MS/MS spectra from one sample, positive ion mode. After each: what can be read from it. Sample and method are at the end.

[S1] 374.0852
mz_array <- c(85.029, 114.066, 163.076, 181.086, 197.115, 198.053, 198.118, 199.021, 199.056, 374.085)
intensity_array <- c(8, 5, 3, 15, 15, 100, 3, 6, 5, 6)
label <- c("C4H5O2+", NA, NA, "C10H13O3+", NA, "C10H9NNaO2+", NA, "C6H8NaO6+", NA, "C16H17NNaO8+ (precursor)")
Call: Likely formula C16H17NO8 ([M+Na]+, ion C16H17NNaO8+). Another ion of the same compound would help confirm this. (p = 0.93). RT 2.2 min.

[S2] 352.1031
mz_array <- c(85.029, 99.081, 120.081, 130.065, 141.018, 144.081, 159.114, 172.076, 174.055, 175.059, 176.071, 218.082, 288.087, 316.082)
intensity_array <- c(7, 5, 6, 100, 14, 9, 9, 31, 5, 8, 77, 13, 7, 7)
label <- c("C4H5O2+", "C6H11O+", "C8H10N+", "C9H8N+", "C6H5O4+", "C10H10N+", NA, "C11H10NO+", "C10H8NO2+", NA, "C10H10NO2+", "C12H12NO3+", "C15H14NO5+ loss of CH2O2 + H2O", "C16H14NO6+ loss of 2 H2O")
Call: Composition C16H18NO8+; not identified further. (p = 1.00). RT 2.3 min.

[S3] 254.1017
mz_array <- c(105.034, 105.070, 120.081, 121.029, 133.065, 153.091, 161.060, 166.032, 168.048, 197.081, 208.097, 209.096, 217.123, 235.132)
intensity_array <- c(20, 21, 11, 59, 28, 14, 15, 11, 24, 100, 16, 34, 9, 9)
label <- c("C7H5O+", "C8H9+", "C8H10N+", "C7H5O2+", "C9H9O+", "C9H13O2+", "C10H9O2+ loss of C2H7NO3", NA, NA, "C10H13O4+ loss of C2H3NO", "C11H14NO3+ loss of CH2O2", NA, NA, NA)
Call: Likely formula C12H15NO5 ([M+H]+, ion C12H16NO5+). (p = 0.93). RT 2.3 min.

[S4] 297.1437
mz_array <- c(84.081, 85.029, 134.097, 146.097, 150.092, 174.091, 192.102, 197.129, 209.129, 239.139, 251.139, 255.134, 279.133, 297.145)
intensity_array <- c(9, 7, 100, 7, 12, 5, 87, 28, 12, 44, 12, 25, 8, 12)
label <- c("C5H10N+", "C4H5O2+", "C9H12N+", "C10H12N+", "C9H12NO+", "C11H12NO+", "C11H14NO2+", "C10H17N2O2+", "C11H17N2O2+ loss of C3H4O3", "C12H19N2O3+ loss of C2H2O2", "C13H19N2O3+ loss of CH2O2", "C12H19N2O4+ loss of C2H2O", "C14H19N2O4+ loss of H2O", "C14H21N2O5+ (precursor)")
Call: Likely formula C14H20N2O5 ([M+H]+, ion C14H21N2O5+). Likely class: Carboxylic acids and derivatives. (p = 0.98). RT 2.3 min.
Ranked candidates for C14H20N2O5 [M+H]+: CC(=O)NC(CCCCn1cccc1C(=O)CO)C(=O)O (in silico) (11%) | CC(=O)NC(CCCCn1c(C=O)ccc1CO)C(=O)O (in silico) (3%) | not listed (86%)

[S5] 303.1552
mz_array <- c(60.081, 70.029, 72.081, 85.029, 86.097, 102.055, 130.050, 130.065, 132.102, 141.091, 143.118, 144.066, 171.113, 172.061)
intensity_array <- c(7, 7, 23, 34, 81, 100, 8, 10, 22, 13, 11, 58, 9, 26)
label <- c("C3H10N+", "C3H4NO+", "C4H10N+", "C4H5O2+", "C5H12N+", "C4H8NO2+", "C5H8NO3+", "C9H8N+", "C6H14NO2+", "C8H13O2+", "C7H15N2O+", "C6H10NO3+", "C8H15N2O2+", "C7H10NO4+")
Call: Likely formula C13H22N2O6 ([M+H]+, ion C13H23N2O6+). Likely class: Carboxylic acids and derivatives. (p = 0.87). RT 2.4 min.

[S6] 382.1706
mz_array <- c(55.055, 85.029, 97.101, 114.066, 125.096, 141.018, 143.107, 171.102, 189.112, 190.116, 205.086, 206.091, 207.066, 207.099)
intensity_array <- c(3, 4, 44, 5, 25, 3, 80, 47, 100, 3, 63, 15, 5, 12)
label <- c(NA, "C4H5O2+", "C7H13+", NA, "C8H13O+", NA, "C8H15O2+", "C9H15O3+", "C9H17O4+", NA, "C12H13O3+", NA, "C11H11O4+", NA)
Call: Likely formula C15H24O10 ([M+NH4]+, ion C15H28NO10+). (p = 0.95). RT 2.4 min.

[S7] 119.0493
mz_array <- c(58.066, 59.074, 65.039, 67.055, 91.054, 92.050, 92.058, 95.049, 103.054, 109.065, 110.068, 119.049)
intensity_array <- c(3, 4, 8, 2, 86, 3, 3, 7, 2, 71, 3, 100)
label <- c(NA, NA, "C5H5+ loss of C3H2O", NA, "C7H7+ loss of CO", NA, NA, NA, NA, NA, NA, "C8H7O+ (precursor)")
Call: Composition C8H7O+; not identified further. (p = 1.00). RT 2.4 min.

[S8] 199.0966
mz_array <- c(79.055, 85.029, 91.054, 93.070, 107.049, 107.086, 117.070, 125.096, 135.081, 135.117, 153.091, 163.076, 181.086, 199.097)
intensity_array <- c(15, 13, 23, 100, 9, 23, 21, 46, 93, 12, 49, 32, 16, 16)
label <- c("C6H7+", NA, "C7H7+", "C7H9+", "C7H7O+ loss of C3H8O3", "C8H11+ loss of C2H4O4", "C9H9+ loss of CH6O4", "C8H13O+ loss of C2H2O3", "C9H11O+ loss of CH2O2 + H2O", NA, "C9H13O2+ loss of CH2O2", "C10H11O2+ loss of 2 H2O", "C10H13O3+ loss of H2O", "C10H15O4+ (precursor)")
Call: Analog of Alyxialactone (CC1C(O)CC2C(CO)C(=O)OCC12); mass difference -2.0157, -H2. 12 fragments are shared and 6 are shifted. That gives C10H14O4 ([M+H]+). The scaffold is a hypothesis. RT 2.4 min.

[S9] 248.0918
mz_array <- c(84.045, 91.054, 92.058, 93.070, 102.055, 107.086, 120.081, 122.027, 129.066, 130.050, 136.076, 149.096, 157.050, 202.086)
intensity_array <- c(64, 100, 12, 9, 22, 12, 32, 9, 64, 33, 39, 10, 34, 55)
label <- c("C4H6NO+", "C7H7+", NA, "C7H9+", "C4H8NO2+", "C8H11+", "C8H10N+", NA, NA, "C5H8NO3+", "C8H10NO+", "C10H13O+ loss of C3HNO3", "C7H9O4+ loss of C6H5N", "C12H12NO2+ loss of CH2O2")
Call: Composition C13H14NO4+; not identified further. (p = 0.99). RT 2.4 min.
Ranked candidates: N-succinyl-phenylalanine, O=C(O)CCC(=O)NC(Cc1ccccc1)C(=O)O as [M+H-H2O]+ (9%) | O=CC=CC(=O)NC(Cc1ccccc1)C(=O)O as [M+H]+ (in silico) (7%) | 2-(2,5-dihydroxypyrrol-1-yl)-3-phenylpropanoic acid, O=C(O)C(Cc1ccccc1)n1c(O)ccc1O as [M+H]+ (3%) | not listed (81%)

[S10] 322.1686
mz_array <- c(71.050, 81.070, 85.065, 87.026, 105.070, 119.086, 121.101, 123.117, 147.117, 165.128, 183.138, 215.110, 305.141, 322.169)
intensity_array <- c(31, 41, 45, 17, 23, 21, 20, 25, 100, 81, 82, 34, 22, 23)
label <- c("C4H7O+", "C6H9+", "C5H9O+", "C4H7S+", "C8H9+", "C9H11+", "C9H13+", "C9H15+", "C11H15+", "C11H17O+", "C11H19O2+", "C11H19O2S+", "C14H25O5S+ loss of NH3", "C14H28NO5S+ (precursor)")
Call: Likely formula C14H27NO5S ([M+H]+, ion C14H28NO5S+). Likely class: Carboxylic acids and derivatives. (p = 0.99). RT 2.5 min.

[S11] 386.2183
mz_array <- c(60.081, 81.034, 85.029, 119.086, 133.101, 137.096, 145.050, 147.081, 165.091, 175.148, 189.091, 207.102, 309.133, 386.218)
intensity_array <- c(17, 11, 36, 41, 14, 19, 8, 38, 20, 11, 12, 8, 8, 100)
label <- c("C3H10N+", "C5H5O+", "C4H5O2+", "C9H11+", "C10H13+", "C9H13O+", "C6H9O4+", "C10H11O+", "C10H13O2+", "C13H19+", "C12H13O2+", "C12H15O3+", "C16H21O6+ loss of C3H11NO", "C19H32NO7+ (precursor)")
Call: Likely formula C19H31NO7 ([M+H]+, ion C19H32NO7+). Likely class: Fatty Acyls. (p = 0.91). RT 2.5 min.

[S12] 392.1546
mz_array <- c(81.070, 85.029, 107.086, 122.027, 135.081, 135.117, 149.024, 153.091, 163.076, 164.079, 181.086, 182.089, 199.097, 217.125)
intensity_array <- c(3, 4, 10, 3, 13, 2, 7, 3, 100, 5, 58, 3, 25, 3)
label <- c(NA, NA, "C8H11+", NA, "C9H11O+", NA, "C8H5O3+", NA, "C10H11O2+", NA, "C10H13O3+", NA, "C10H15O4+", NA)
Call: Likely formula C16H22O10 ([M+NH4]+, ion C16H26NO10+). (p = 0.99). RT 2.5 min.
Ranked candidates for C16H22O10 [M+NH4]+: CC(=CC1C(C(=O)OC2OC(C(=O)O)C(O)C(O)C2O)C1(C)C)C(=O)O (13%) | not listed (87%)

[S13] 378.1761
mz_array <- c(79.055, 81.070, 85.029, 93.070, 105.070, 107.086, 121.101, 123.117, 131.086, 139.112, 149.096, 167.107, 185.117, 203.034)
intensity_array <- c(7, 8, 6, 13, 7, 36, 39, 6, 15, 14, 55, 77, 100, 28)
label <- c("C6H7+", "C6H9+", "C4H5O2+", "C7H9+", "C8H9+", "C8H11+", "C9H13+", "C9H15+", "C10H11+", "C9H15O+", "C10H13O+", "C10H15O2+", "C10H17O3+", "C11H7O4+")
Call: Likely formula C16H24O9 ([M+NH4]+, ion C16H28NO9+). (p = 0.99). RT 2.5 min.

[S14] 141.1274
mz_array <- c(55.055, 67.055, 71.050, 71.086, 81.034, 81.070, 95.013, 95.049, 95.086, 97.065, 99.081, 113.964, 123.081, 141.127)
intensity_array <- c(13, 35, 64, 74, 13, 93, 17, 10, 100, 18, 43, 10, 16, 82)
label <- c("C4H7+ loss of C5H10O", "C5H7+ loss of C4H10O", "C4H7O+ loss of C5H10", "C5H11+ loss of C4H6O", NA, "C6H9+ loss of C3H8O", NA, NA, "C7H11+ loss of C2H6O", "C6H9O+ loss of C3H8", "C6H11O+ loss of C3H6", NA, NA, "C9H17O+ (precursor)")
Call: Composition C9H17O+; not identified further. (p = 1.00). RT 2.5 min.

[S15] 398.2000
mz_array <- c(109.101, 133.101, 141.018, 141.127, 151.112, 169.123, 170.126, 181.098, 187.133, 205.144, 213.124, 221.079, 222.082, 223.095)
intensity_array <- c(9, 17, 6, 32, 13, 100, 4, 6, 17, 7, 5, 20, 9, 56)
label <- c("C8H13+", "C10H13+", "C6H5O4+", "C9H17O+", "C10H15O+", "C10H17O2+", NA, NA, "C10H19O3+", "C10H21O4+", NA, NA, NA, NA)
Call: Likely formula C16H28O10 ([M+NH4]+, ion C16H32NO10+). (p = 0.97). RT 2.5 min.

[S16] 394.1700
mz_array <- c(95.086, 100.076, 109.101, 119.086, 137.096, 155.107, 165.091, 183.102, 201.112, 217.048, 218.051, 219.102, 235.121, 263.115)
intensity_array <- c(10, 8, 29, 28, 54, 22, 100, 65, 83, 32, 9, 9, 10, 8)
label <- c("C7H11+", NA, "C8H13+", "C9H11+", "C9H13O+", "C9H15O2+", "C10H13O2+", "C10H15O3+", "C10H17O4+", NA, NA, "C13H15O3+", "C13H17NO3+•", NA)
Call: Likely formula C16H24O10 ([M+NH4]+, ion C16H28NO10+). (p = 0.96). RT 2.6 min.

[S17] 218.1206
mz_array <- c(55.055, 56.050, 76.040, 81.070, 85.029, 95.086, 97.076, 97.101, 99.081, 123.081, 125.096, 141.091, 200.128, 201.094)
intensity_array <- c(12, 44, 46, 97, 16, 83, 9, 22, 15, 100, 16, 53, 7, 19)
label <- c("C4H7+", "C3H6N+", "C2H6NO2+", "C6H9+", "C4H5O2+", "C7H11+", NA, "C7H13+", "C6H11O+", "C8H11O+ loss of C2H9NOS", "C8H13O+ loss of C2H7NOS", "C8H13O2+ loss of C2H7NS", NA, "C10H17O2S+ loss of NH3")
Call: Best ion formula, uncertain: C10H20NO2S+. (p = 0.68). RT 2.6 min.

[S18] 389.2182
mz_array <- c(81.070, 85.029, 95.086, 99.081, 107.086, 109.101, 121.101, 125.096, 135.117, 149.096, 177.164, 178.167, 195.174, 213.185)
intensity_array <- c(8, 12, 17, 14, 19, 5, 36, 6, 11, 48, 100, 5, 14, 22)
label <- c("C6H9+", "C4H5O2+", "C7H11+", "C6H11O+", "C8H11+", "C8H13+", "C9H13+", "C8H13O+", "C10H15+", "C10H13O+", "C13H21+", NA, "C13H23O+", "C13H25O2+")
Call: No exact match. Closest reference: Linarionoside B, CC1=C(CCC(C)OC2OC(CO)C(O)C(O)C2O)C(C)(C)CC(O)C1 ([M+H]+ 375.2377), shifted by +13.9793 (+O -H2). 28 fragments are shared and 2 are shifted. Formula C19H32O8, [M+H]+. Most simply CH2 oxidized to a carbonyl, position undetermined. The scaffold is a hypothesis. RT 2.7 min.

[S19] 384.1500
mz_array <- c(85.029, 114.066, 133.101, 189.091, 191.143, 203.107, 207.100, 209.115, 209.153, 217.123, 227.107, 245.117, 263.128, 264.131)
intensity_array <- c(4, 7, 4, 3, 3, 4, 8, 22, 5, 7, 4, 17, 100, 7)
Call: Unknown. RT 2.7 min.

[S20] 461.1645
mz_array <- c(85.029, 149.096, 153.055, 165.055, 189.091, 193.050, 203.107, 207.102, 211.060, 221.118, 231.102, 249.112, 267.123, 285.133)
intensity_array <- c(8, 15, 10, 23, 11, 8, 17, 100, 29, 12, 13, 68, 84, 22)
label <- c("C4H5O2+", "C10H13O+", "C8H9O3+", "C9H9O3+", "C12H13O2+", "C10H9O4+", "C13H15O2+", "C12H15O3+", "C10H11O5+", "C13H17O3+", "C14H15O3+", "C14H17O4+", "C14H19O5+", "C14H21O6+")
Call: Likely formula C20H28O12 ([M+H]+, ion C20H29O12+). (p = 0.95). RT 2.8 min.

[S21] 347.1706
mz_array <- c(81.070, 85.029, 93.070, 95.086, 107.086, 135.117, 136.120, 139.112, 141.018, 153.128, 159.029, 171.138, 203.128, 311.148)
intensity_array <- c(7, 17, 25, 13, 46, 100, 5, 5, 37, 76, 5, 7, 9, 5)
label <- c("C6H9+", "C4H5O2+", "C7H9+", "C7H11+", "C8H11+", "C10H15+", NA, "C9H15O+", "C6H5O4+", "C10H17O+", "C6H7O5+", "C10H19O2+", "C10H19O4+", "C16H23O6+ loss of 2 H2O")
Call: Likely formula C16H26O8 ([M+H]+, ion C16H27O8+). (p = 0.85). RT 2.8 min.

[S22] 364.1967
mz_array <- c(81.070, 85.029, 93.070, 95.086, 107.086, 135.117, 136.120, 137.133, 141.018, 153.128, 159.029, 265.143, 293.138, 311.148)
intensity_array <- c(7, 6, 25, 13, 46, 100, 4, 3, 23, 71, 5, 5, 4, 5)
label <- c("C6H9+", "C4H5O2+", "C7H9+", "C7H11+", "C8H11+", "C10H15+", NA, NA, "C6H5O4+", "C10H17O+", "C6H7O5+", NA, NA, NA)
Call: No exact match. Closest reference: 2-(hydroxymethyl)-6-(6-hydroxy-6-methyl-3-propan-2-ylcyclohex-3-en-1-yl)oxyoxane-3,4,5-triol, CC(C)C1=CCC(C)(O)C(OC2OC(CO)C(O)C(O)C2O)C1 ([M+NH4]+ 350.2173), shifted by +13.9793 (+O -H2). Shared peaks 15, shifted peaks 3. That gives C16H26O8 ([M+NH4]+). Likely change: CH2 oxidized to a carbonyl. The link is tentative. RT 2.8 min.

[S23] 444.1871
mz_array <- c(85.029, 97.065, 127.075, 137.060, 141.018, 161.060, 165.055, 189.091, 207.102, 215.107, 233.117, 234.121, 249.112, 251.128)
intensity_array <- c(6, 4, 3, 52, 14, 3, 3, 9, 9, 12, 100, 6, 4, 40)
label <- c("C4H5O2+", "C6H9O+", NA, "C8H9O2+", "C6H5O4+", NA, NA, "C12H13O2+", "C12H15O3+", "C14H15O2+", "C14H17O3+", NA, NA, "C14H19O4+")
Call: Likely formula C20H26O10 ([M+NH4]+, ion C20H30NO10+). Likely class: Organooxygen compounds. (p = 0.97). RT 2.8 min.
Ranked candidates for C20H26O10 [M+NH4]+: delta-CEHC glucuronide, Cc1cc(OC2OC(C(=O)O)C(O)C(O)C2O)cc2c1OC(C)(CCC(=O)O)CC2 (14%) | not listed (86%)

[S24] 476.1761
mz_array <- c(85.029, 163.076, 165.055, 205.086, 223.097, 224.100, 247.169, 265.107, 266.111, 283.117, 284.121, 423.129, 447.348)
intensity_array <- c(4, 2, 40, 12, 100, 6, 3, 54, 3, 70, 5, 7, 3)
label <- c("C4H5O2+", NA, "C9H9O3+", "C12H13O3+", "C12H15O4+", NA, NA, "C14H17O5+", NA, "C14H19O6+", NA, "C20H23O10+ loss of 2 H2O + NH3", NA)
Call: Likely formula C20H26O12 ([M+NH4]+, ion C20H30NO12+). (p = 0.99). RT 2.8 min.

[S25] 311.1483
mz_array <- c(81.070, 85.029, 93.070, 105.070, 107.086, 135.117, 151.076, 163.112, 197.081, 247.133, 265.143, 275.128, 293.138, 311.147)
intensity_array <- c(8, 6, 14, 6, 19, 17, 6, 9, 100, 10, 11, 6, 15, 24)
label <- c("C6H9+", "C4H5O2+", "C7H9+", "C8H9+", "C8H11+", "C10H15+", "C9H11O2+", "C11H15O+", "C10H13O4+", "C15H19O3+ loss of CH2O2 + H2O", "C15H21O4+ loss of CH2O2", "C16H19O4+ loss of 2 H2O", "C16H21O5+ loss of H2O", "C16H23O6+ (precursor)")
Call: Likely formula C16H22O6 ([M+H]+, ion C16H23O6+). (p = 0.88). RT 2.8 min.
Ranked candidates for C16H22O6 [M+H]+: COC1=C(OC)C(=O)C(CCC(C)CCC(=O)O)=C(C)C1=O (8%) | COc1c(O)c(C)c2c(c1OC)OC(C)(CCC(=O)O)CC2 (5%) | not listed (87%)

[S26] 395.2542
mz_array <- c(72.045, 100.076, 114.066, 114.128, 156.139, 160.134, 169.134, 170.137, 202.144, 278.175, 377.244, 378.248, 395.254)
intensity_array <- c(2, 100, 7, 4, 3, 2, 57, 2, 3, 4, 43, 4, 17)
label <- c(NA, "C5H10NO+", NA, NA, NA, NA, "C9H17N2O+", NA, NA, "C16H24NO3+", "C21H33N2O4+ loss of H2O", NA, "C21H35N2O5+ (precursor)")
Call: Best ion formula, uncertain: C21H35N2O5+. (p = 0.73). RT 2.9 min.

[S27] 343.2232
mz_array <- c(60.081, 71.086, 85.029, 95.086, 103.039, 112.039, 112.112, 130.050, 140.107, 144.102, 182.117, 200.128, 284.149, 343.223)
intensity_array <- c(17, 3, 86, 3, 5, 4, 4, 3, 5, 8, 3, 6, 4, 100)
label <- c("C3H10N+", NA, "C4H5O2+", NA, NA, "C5H6NO2+", NA, "C5H8NO3+", NA, "C7H14NO2+", "C10H16NO2+", "C10H18NO3+", "C14H22NO5+ loss of C3H9N", "C17H31N2O5+ (precursor)")
Call: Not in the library, but it fragments like CAR 8:1 offset by +57.0215 = +C2H3NO. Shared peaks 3, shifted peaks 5. Likely C17H30N2O5, observed as [M+H]+. The formula is firmer than the structure. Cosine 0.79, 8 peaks. RT 2.9 min.

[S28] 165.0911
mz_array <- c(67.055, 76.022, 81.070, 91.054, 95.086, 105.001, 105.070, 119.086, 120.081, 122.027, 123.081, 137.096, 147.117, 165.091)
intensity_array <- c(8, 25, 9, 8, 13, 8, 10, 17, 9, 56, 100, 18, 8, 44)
label <- c("C5H7+ loss of C5H6O2", NA, "C6H9+ loss of C4H4O2", "C7H7+ loss of C3H6O2", "C7H11+ loss of C3H2O2", NA, "C8H9+ loss of C2H4O2", "C9H11+ loss of CH2O2", NA, NA, "C8H11O+ loss of C2H2O", "C9H13O+ loss of CO", NA, "C10H13O2+ (precursor)")
Call: Composition C10H13O2+; not identified further. Possibly formed in the source. (p = 1.00). RT 2.9 min.

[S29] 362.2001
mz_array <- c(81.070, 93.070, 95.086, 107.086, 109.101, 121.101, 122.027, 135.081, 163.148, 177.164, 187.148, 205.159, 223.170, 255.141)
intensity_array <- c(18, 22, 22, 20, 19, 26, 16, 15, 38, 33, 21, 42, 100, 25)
label <- c("C6H9+", "C7H9+", "C7H11+", "C8H11+", "C8H13+", "C9H13+", "C3H8NO2S+", "C9H11O+", "C12H19+", "C13H21+", "C14H19+", "C14H21O+", "C14H23O2+", "C14H23O2S+")
Call: Likely formula C17H31NO5S ([M+H]+, ion C17H32NO5S+). (p = 0.90). RT 3.0 min.

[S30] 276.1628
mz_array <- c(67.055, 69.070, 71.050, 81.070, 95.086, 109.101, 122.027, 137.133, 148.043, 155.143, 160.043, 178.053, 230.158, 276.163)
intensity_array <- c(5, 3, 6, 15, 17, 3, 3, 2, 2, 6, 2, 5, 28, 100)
label <- c("C5H7+", "C5H9+", "C4H7O+", "C6H9+", "C7H11+", "C8H13+", "C3H8NO2S+", "C10H17+", "C5H10NO2S+", "C10H19O+", "C6H10NO2S+", "C6H12NO3S+ loss of C7H14", "C12H24NOS+ loss of CH2O2", "C13H26NO3S+ (precursor)")
Call: Precursor ion composition C13H26NO3S+; no structure assigned. RT 3.0 min.

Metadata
Sample origin: Homo sapiens
Mass spectrometer: Q Exactive
Method: C18 positive ESI, Q Exactive
Clinical group: healthy
Extract: methanol
Material: urine
Dataset: Amerindians UrbanizationGradient
